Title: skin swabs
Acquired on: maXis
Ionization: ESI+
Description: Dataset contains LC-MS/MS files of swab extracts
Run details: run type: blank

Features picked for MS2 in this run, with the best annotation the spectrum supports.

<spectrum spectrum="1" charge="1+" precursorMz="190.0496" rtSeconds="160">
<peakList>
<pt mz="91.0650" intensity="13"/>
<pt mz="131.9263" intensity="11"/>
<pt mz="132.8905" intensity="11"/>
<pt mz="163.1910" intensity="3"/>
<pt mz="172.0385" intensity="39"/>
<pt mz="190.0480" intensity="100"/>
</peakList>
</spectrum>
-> Ion C10H8NO3+, likely [M+H]+ of C10H7NO3; structure open. Estimated probability 0.93.
Peaks:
m/z 190.0480 C10H8NO3+ (precursor)
m/z 172.0385 C10H6NO2+ loss of H2O
Candidates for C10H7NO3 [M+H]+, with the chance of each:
0.38 4-oxo-1H-quinoline-3-carboxylic acid, O=C(O)c1cnc2ccccc2c1O
0.05 O=C(O)c1cc2ccccc2[nH]c1=O
0.04 8-hydroxyquinoline-7-carboxylic acid, O=C(O)c1ccc2cccnc2c1O
0.53 other

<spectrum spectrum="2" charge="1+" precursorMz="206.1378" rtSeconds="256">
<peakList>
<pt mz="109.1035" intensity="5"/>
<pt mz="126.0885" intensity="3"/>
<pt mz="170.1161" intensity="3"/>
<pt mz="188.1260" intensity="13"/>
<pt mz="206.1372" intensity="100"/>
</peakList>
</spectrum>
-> Ion C9H20NO4+, likely [M+H]+ of C9H19NO4; structure open. Estimated probability 0.91.
Peaks:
m/z 206.1372 C9H20NO4+ (precursor)
m/z 188.1260 C9H18NO3+ loss of H2O
m/z 170.1161 C9H16NO2+ loss of 2 H2O
Candidates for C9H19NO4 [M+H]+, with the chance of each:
0.16 Dexpanthenol, CC(C)(CO)C(O)C(=O)NCCCO
0.84 other

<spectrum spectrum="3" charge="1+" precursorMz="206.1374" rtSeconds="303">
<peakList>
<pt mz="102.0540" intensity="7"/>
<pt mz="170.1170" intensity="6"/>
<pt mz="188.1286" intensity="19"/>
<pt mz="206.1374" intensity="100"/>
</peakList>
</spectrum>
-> [M+H]+ of C9H19NO4: Dexpanthenol, CC(C)(CO)C(O)C(=O)NCCCO. Likely class: Fatty Acyls. Estimated probability 0.93.
Peaks:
m/z 206.1374 C9H20NO4+ (precursor)
m/z 188.1286 C9H18NO3+ loss of H2O
m/z 170.1170 C9H16NO2+ loss of 2 H2O
m/z 102.0540 C4H8NO2+ (piece *C(=O)NCCCO)
Candidates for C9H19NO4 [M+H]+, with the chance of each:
0.93 Dexpanthenol, CC(C)(CO)C(O)C(=O)NCCCO
0.07 other

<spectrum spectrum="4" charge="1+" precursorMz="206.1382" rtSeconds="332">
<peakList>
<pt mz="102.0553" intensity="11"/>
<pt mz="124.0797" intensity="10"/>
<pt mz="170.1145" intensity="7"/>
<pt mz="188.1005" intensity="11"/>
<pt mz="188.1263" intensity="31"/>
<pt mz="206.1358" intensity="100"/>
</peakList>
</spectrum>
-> Ion C9H20NO4+, likely [M+H]+ of C9H19NO4; structure open. Estimated probability 0.96.
Peaks:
m/z 188.1263 C9H18NO3+ loss of H2O
m/z 102.0553 C4H8NO2+
Candidates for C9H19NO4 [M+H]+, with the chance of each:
0.49 Dexpanthenol, CC(C)(CO)C(O)C(=O)NCCCO
0.51 other

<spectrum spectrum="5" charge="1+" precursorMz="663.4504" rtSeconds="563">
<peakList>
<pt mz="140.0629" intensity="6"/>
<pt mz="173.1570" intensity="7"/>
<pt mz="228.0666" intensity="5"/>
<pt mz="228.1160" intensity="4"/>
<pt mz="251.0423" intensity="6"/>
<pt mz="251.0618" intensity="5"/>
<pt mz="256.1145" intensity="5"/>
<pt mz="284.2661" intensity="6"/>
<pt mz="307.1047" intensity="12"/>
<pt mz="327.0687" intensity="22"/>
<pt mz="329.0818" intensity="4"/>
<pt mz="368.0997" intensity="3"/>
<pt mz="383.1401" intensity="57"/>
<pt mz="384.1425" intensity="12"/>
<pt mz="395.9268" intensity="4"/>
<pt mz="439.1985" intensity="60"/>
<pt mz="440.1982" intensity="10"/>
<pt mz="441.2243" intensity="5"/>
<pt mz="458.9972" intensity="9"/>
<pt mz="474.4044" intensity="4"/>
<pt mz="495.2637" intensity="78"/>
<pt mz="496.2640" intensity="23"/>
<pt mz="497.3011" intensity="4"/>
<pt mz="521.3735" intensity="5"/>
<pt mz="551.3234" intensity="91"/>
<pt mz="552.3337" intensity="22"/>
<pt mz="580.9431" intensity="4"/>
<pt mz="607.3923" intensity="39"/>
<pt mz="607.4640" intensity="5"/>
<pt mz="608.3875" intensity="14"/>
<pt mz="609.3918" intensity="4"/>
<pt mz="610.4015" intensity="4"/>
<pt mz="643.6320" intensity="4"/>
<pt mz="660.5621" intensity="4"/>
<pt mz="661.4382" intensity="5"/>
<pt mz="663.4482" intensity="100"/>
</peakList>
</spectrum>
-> Composition C42H64O4P+; not identified further. Likely class: Organic phosphoric acids and derivatives. Estimated probability 0.95.
Peaks:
m/z 663.4482 C42H64O4P+ (precursor)
m/z 607.3923 C38H56O4P+ loss of C4H8
m/z 551.3234 C34H48O4P+
m/z 521.3735 C31H54O4P+
m/z 495.2637 C30H40O4P+
m/z 439.1985 C26H32O4P+
m/z 383.1401 C22H24O4P+
